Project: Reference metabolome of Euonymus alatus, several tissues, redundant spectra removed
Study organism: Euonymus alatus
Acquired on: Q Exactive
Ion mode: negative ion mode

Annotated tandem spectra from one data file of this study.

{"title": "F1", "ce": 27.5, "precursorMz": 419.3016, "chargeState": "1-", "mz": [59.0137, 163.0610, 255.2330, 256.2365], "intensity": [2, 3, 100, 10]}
Ion C22H43O7-, likely [M-H]- of C22H44O7; structure open. (p = 0.99).
Possible structures for C22H44O7 [M-H]- (probability): 2,3,4,5,6-pentahydroxyhexyl hexadecanoate, CCCCCCCCCCCCCCCC(=O)OCC(O)C(O)C(O)C(O)CO 0.41 | CCCCCCCCCCCCCCCC(=O)OC(C(O)CO)C(O)C(O)CO 0.08 | CCCCCCCCCCCCCCCC(=O)OC(CO)C(O)C(O)C(O)CO 0.03 | not listed 0.48
Annotated peaks: 255.2330 C16H31O2-

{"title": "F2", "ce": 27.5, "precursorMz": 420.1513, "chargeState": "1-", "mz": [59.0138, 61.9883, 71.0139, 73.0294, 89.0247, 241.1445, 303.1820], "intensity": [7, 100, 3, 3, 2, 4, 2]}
The ion is best explained as C17H26NO11-.
Annotated peaks: 241.1445 C13H21O4- | 59.0138 C2H3O2-

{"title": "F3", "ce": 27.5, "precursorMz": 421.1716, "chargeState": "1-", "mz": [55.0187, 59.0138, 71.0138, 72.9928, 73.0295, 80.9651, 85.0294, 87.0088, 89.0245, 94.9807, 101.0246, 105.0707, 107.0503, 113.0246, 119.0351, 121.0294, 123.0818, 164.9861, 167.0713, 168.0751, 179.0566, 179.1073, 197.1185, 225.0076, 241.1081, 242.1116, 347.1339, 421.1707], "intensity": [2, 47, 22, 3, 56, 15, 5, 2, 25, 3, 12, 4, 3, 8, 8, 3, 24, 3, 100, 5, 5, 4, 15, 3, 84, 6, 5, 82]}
Ion C18H29O11-, likely [M-H]- of C18H30O11; structure open. (p = 0.98).
Annotated peaks: 421.1707 C18H29O11- (precursor) | 241.1081 C12H17O5- | 197.1185 C11H17O3- | 179.0566 C6H11O6- | 167.0713 C9H11O3- | 123.0818 C8H11O- | 119.0351 C4H7O4- | 113.0246 C5H5O3- | 101.0246 C4H5O3- | 89.0245 C3H5O3- | 85.0294 C4H5O2- | 73.0295 C3H5O2- | 71.0138 C3H3O2- | 59.0138 C2H3O2-

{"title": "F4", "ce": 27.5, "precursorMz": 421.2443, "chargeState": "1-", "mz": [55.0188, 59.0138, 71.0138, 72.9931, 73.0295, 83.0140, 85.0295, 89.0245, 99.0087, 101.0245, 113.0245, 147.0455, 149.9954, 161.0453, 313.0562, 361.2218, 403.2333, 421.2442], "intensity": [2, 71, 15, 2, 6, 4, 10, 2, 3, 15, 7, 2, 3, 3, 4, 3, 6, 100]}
Ion C20H37O9-, likely [M-H]- of C20H38O9; structure open. (p = 0.97).
Annotated peaks: 421.2442 C20H37O9- (precursor) | 161.0453 C6H9O5- | 113.0245 C5H5O3- | 101.0245 C4H5O3- | 99.0087 C4H3O3- | 85.0295 C4H5O2- | 83.0140 C4H3O2- | 73.0295 C3H5O2- | 71.0138 C3H3O2- | 59.0138 C2H3O2-

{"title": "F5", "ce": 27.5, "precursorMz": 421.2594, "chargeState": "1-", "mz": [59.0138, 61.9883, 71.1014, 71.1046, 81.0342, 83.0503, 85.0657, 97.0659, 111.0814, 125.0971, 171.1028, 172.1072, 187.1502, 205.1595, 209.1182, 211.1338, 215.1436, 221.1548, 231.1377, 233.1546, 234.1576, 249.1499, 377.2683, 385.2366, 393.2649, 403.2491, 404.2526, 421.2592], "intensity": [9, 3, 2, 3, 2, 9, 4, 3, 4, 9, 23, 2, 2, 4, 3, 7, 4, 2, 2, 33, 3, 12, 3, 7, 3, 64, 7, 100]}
Ion C24H37O6-, likely [M-H]- of C24H38O6; structure open. (p = 0.97).
Annotated peaks: 421.2592 C24H37O6- (precursor) | 403.2491 C24H35O5- | 393.2649 C23H37O5- | 249.1499 C15H21O3- | 233.1546 C15H21O2- | 211.1338 C12H19O3- | 209.1182 C12H17O3- | 205.1595 C14H21O- | 171.1028 C9H15O3- | 125.0971 C8H13O- | 111.0814 C7H11O- | 97.0659 C6H9O- | 85.0657 C5H9O- | 83.0503 C5H7O- | 59.0138 C2H3O2-

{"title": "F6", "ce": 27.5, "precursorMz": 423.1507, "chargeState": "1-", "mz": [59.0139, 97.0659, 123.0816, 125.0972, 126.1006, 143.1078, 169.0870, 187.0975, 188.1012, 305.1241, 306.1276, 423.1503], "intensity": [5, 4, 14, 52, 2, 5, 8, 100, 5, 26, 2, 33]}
Tentative composition C17H27O12-. (p = 0.80).
Annotated peaks: 423.1503 C17H27O12- (precursor) | 305.1241 C13H21O8- | 187.0975 C9H15O4- | 169.0870 C9H13O3- | 143.1078 C8H15O2- | 125.0972 C8H13O- | 123.0816 C8H11O- | 97.0659 C6H9O- | 59.0139 C2H3O2-

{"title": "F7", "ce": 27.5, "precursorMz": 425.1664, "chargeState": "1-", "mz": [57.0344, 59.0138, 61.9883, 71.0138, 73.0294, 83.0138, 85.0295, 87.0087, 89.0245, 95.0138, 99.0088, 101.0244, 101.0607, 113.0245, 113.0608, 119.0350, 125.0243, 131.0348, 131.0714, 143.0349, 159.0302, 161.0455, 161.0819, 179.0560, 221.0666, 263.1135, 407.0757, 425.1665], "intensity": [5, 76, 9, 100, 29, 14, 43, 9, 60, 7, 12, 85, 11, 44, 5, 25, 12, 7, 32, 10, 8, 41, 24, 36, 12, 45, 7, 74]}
Ion formula C17H29O12-; adduct and structure open. (p = 0.98).
Annotated peaks: 425.1665 C17H29O12- (precursor) | 263.1135 C11H19O7- | 221.0666 C8H13O7- | 179.0560 C6H11O6- | 161.0819 C7H13O4- | 161.0455 C6H9O5- | 159.0302 C6H7O5- | 143.0349 C6H7O4- | 131.0714 C6H11O3- | 131.0348 C5H7O4- | 125.0243 C6H5O3- | 119.0350 C4H7O4- | 113.0608 C6H9O2- | 113.0245 C5H5O3- | 101.0607 C5H9O2- | 101.0244 C4H5O3- | 99.0088 C4H3O3- | 95.0138 C5H3O2- | 89.0245 C3H5O3- | 87.0087 C3H3O3- | 85.0295 C4H5O2- | 83.0138 C4H3O2- | 73.0294 C3H5O2- | 71.0138 C3H3O2- | 59.0138 C2H3O2- | 57.0344 C3H5O-

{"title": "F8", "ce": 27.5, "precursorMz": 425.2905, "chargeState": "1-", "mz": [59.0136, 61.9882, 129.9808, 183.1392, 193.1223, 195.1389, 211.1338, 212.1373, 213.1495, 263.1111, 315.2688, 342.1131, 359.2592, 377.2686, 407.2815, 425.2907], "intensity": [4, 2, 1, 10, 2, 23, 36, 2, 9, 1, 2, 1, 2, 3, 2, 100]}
Ion formula C24H41O6-; adduct and structure open. Likely class: Fatty Acyls. (p = 0.99).
Annotated peaks: 425.2907 C24H41O6- (precursor) | 407.2815 C24H39O5- | 359.2592 C23H35O3- | 213.1495 C12H21O3- | 211.1338 C12H19O3- | 195.1389 C12H19O2- | 183.1392 C11H19O2- | 59.0136 C2H3O2-

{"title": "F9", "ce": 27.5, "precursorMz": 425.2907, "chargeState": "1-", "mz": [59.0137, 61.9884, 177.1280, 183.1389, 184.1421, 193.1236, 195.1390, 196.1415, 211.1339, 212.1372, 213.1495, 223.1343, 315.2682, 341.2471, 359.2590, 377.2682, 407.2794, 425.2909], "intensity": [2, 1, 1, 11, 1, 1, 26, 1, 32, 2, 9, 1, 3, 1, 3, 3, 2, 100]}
Ion formula C24H41O6-; adduct and structure open. (p = 0.99).
Annotated peaks: 425.2909 C24H41O6- (precursor) | 359.2590 C23H35O3- | 213.1495 C12H21O3- | 211.1339 C12H19O3- | 195.1390 C12H19O2- | 193.1236 C12H17O2- | 183.1389 C11H19O2- | 59.0137 C2H3O2-

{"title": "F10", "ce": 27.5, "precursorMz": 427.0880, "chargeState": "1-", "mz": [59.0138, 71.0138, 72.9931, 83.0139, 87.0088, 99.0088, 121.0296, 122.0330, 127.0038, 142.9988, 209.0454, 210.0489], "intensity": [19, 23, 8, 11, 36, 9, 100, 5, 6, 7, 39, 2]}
Tentative composition C18H19O12-. (p = 0.65).
Annotated peaks: 209.0454 C10H9O5- | 142.9988 C5H3O5- | 127.0038 C5H3O4- | 121.0296 C7H5O2- | 99.0088 C4H3O3- | 87.0088 C3H3O3- | 83.0139 C4H3O2- | 72.9931 C2HO3- | 71.0138 C3H3O2- | 59.0138 C2H3O2-

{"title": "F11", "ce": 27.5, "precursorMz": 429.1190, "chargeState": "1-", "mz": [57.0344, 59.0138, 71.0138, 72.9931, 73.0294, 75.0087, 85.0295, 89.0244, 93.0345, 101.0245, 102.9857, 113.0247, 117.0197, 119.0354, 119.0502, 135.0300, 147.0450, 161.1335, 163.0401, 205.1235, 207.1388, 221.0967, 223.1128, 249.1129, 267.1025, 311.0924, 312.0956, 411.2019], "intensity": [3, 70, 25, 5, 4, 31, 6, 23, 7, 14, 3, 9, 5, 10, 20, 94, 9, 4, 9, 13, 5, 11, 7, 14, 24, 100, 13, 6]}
Ion C22H21O9-, likely [M-H]- of C22H22O9; structure open. (p = 0.84).
Annotated peaks: 311.0924 C18H15O5- | 267.1025 C17H15O3- | 223.1128 C16H15O- | 163.0401 C9H7O3- | 147.0450 C9H7O2- | 135.0300 C4H7O5- | 119.0502 C8H7O- | 119.0354 C4H7O4- | 117.0197 C4H5O4- | 113.0247 C5H5O3- | 101.0245 C4H5O3- | 93.0345 C6H5O- | 89.0244 C3H5O3- | 85.0295 C4H5O2- | 75.0087 C2H3O3- | 73.0294 C3H5O2- | 72.9931 C2HO3- | 71.0138 C3H3O2- | 59.0138 C2H3O2-

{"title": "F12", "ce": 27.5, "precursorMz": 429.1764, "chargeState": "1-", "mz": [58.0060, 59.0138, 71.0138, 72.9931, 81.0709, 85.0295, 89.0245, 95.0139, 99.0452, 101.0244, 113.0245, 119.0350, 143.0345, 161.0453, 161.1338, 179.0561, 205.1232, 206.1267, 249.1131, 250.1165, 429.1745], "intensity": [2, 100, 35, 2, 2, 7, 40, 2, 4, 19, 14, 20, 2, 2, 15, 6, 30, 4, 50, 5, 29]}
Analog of 12:4+3O fatty acyl hexoside (O=C(O)CC1CCC(=O)C1CC=CCCOC1OC(CO)C(O)C(O)C1O); mass difference +42.0106, +C2H2O. That gives C20H30O10 ([M-H]-). Probably an acetyl group added; the site is not known. Treat the relationship as a lead only.
Annotated peaks: 429.1745 C20H29O10- (precursor) | 249.1131 C14H17O4- | 205.1232 C13H17O2- | 161.0453 C6H9O5- | 143.0345 C6H7O4- | 119.0350 C4H7O4- | 113.0245 C5H5O3- | 101.0244 C4H5O3- | 99.0452 C5H7O2- | 95.0139 C5H3O2- | 89.0245 C3H5O3- | 85.0295 C4H5O2- | 71.0138 C3H3O2- | 59.0138 C2H3O2-

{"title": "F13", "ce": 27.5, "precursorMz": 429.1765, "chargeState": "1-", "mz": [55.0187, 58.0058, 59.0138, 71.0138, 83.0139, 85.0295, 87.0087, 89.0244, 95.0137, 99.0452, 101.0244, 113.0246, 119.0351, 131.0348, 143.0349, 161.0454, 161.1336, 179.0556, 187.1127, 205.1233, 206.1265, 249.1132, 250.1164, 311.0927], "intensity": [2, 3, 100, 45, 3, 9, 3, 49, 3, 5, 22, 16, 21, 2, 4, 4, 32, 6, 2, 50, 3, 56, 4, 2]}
Level 3: related to the [M-H]- ion of 12:4+3O fatty acyl hexoside, O=C(O)CC1CCC(=O)C1CC=CCCOC1OC(CO)C(O)C(O)C1O, with +C2H2O (+42.0106 Da). Likely C20H30O10, observed as [M-H]-. Suggests an acetyl group added. The formula is firmer than the structure.
Annotated peaks: 249.1132 C14H17O4- | 205.1233 C13H17O2- | 161.0454 C6H9O5- | 143.0349 C6H7O4- | 131.0348 C5H7O4- | 119.0351 C4H7O4- | 113.0246 C5H5O3- | 101.0244 C4H5O3- | 99.0452 C5H7O2- | 95.0137 C5H3O2- | 89.0244 C3H5O3- | 87.0087 C3H3O3- | 85.0295 C4H5O2- | 83.0139 C4H3O2- | 71.0138 C3H3O2- | 59.0138 C2H3O2- | 55.0187 C3H3O-

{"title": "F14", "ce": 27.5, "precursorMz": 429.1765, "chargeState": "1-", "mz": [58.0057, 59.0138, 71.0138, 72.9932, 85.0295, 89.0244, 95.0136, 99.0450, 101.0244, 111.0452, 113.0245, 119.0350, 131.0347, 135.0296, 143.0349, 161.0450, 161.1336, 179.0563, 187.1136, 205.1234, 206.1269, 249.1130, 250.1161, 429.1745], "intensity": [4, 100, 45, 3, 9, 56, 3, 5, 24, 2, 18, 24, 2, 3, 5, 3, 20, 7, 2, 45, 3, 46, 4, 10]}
Ion C20H29O10-, likely [M-H]- of C20H30O10; structure open. (p = 0.99).
Possible structures for C20H30O10 [M-H]- (probability): CC(C=CC(=O)O)=CC=CCC(OC1OC(CO)C(O)C(O)C1O)C(C)CC(=O)O 0.40 | not listed 0.60
Annotated peaks: 429.1745 C20H29O10- (precursor) | 205.1234 C13H17O2- | 179.0563 C6H11O6- | 161.1336 C12H17- | 143.0349 C6H7O4- | 119.0350 C4H7O4- | 113.0245 C5H5O3- | 101.0244 C4H5O3- | 99.0450 C5H7O2- | 89.0244 C3H5O3- | 85.0295 C4H5O2- | 71.0138 C3H3O2- | 59.0138 C2H3O2-

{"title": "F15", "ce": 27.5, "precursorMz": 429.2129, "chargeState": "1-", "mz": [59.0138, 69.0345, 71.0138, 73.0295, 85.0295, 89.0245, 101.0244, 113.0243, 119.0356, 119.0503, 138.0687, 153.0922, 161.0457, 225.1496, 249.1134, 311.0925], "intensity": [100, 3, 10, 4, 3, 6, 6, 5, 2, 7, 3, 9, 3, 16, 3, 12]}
Ion C21H33O9-, likely [M-H]- of C21H34O9; structure open. (p = 0.95).
Annotated peaks: 225.1496 C13H21O3- | 153.0922 C9H13O2- | 119.0503 C8H7O- | 113.0243 C5H5O3- | 101.0244 C4H5O3- | 89.0245 C3H5O3- | 73.0295 C3H5O2- | 71.0138 C3H3O2- | 59.0138 C2H3O2-

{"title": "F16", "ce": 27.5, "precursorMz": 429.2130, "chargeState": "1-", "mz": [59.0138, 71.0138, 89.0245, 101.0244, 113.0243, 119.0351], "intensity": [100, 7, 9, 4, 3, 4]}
Ion C21H33O9-, likely [M-H]- of C21H34O9; structure open. (p = 0.74).
Annotated peaks: 89.0245 C3H5O3- | 71.0138 C3H3O2- | 59.0138 C2H3O2-

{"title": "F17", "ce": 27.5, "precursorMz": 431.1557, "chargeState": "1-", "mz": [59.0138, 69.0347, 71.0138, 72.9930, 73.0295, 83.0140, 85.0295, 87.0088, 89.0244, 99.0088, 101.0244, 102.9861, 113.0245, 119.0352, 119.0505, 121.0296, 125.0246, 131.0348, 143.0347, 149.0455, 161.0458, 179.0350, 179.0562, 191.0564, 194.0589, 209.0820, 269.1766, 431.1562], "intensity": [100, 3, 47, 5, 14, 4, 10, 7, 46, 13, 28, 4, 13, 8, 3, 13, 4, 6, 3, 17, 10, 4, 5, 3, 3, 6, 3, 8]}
osmanthuside H, C19H28O11, [M-H]-, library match (level 2). SMILES OCC1(O)COC(OCC2OC(OCCc3ccc(O)cc3)C(O)C(O)C2O)C1O Could also be Darendoside A (OCC1OC(OCCc2ccc(O)cc2)C(OC2OCC(O)(CO)C2O)C(O)C1O).
Annotated peaks: 431.1562 C19H27O11- (precursor) | 191.0564 C7H11O6- | 179.0562 C6H11O6- | 161.0458 C6H9O5- | 149.0455 C5H9O5- | 143.0347 C6H7O4- | 131.0348 C5H7O4- | 125.0246 C6H5O3- | 119.0505 C8H7O- | 119.0352 C4H7O4- | 113.0245 C5H5O3- | 101.0244 C4H5O3- | 99.0088 C4H3O3- | 89.0244 C3H5O3- | 87.0088 C3H3O3- | 85.0295 C4H5O2- | 83.0140 C4H3O2- | 73.0295 C3H5O2- | 71.0138 C3H3O2- | 69.0347 C4H5O- | 59.0138 C2H3O2-

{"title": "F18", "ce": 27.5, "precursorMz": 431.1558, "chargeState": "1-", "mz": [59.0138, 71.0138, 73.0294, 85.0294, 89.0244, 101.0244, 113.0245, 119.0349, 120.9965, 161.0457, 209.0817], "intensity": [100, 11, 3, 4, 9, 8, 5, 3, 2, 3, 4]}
Ion formula C19H27O11-; adduct and structure open. (p = 1.00).
Annotated peaks: 113.0245 C5H5O3- | 101.0244 C4H5O3- | 89.0244 C3H5O3- | 85.0294 C4H5O2- | 71.0138 C3H3O2- | 59.0138 C2H3O2-

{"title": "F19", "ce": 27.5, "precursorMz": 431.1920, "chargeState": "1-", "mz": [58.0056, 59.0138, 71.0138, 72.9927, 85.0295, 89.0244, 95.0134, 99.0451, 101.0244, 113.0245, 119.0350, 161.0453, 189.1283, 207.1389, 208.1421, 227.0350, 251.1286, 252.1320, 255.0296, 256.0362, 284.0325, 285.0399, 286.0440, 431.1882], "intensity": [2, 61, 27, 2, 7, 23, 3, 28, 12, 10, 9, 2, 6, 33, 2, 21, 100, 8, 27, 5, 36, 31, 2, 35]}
Ion C20H31O10-, likely [M-H]- of C20H32O10; structure open. (p = 0.95).
Annotated peaks: 251.1286 C14H19O4- | 227.0350 C13H7O4- | 207.1389 C13H19O2- | 189.1283 C13H17O- | 119.0350 C4H7O4- | 113.0245 C5H5O3- | 101.0244 C4H5O3- | 99.0451 C5H7O2- | 89.0244 C3H5O3- | 85.0295 C4H5O2- | 71.0138 C3H3O2- | 59.0138 C2H3O2-

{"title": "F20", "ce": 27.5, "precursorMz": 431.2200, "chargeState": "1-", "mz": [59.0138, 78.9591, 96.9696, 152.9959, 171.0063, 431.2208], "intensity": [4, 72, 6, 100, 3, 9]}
Lipid LPA 18:3 (C21H37O7P, [M-H]-); chains and positions are not fixed. (p = 0.97).
Annotated peaks: 431.2208 C21H36O7P- (precursor) | 152.9959 C3H6O5P- | 96.9696 H2O4P- | 78.9591 O3P- | 59.0138 C2H3O2-

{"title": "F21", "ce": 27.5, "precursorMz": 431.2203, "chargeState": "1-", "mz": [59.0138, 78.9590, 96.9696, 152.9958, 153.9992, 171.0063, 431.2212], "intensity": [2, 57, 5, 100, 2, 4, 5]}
Lipid LPA 18:3 (C21H37O7P, [M-H]-); chains and positions are not fixed. (p = 0.97).
Annotated peaks: 431.2212 C21H36O7P- (precursor) | 152.9958 C3H6O5P- | 96.9696 H2O4P- | 78.9590 O3P-

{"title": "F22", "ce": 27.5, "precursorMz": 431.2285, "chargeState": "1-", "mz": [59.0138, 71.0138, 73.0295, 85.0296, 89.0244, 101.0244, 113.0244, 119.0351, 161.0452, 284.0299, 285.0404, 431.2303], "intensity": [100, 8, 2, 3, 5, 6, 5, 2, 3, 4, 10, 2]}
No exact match. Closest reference: Megastigm-5-en-4-one 9-glucoside, CC1=C(CCC(C)OC2OC(CO)C(O)C(O)C2O)C(C)(C)CCC1=O ([M+HCOO]- 417.2130), shifted by +14.0157 (+CH2). Likely C20H34O7, observed as [M+HCOO]-. Likely change: one more CH2 (methylated form or homolog). The formula is firmer than the structure.
Annotated peaks: 431.2303 C21H35O9- (precursor) | 161.0452 C6H9O5- | 119.0351 C4H7O4- | 113.0244 C5H5O3- | 101.0244 C4H5O3- | 89.0244 C3H5O3- | 85.0296 C4H5O2- | 73.0295 C3H5O2- | 71.0138 C3H3O2- | 59.0138 C2H3O2-
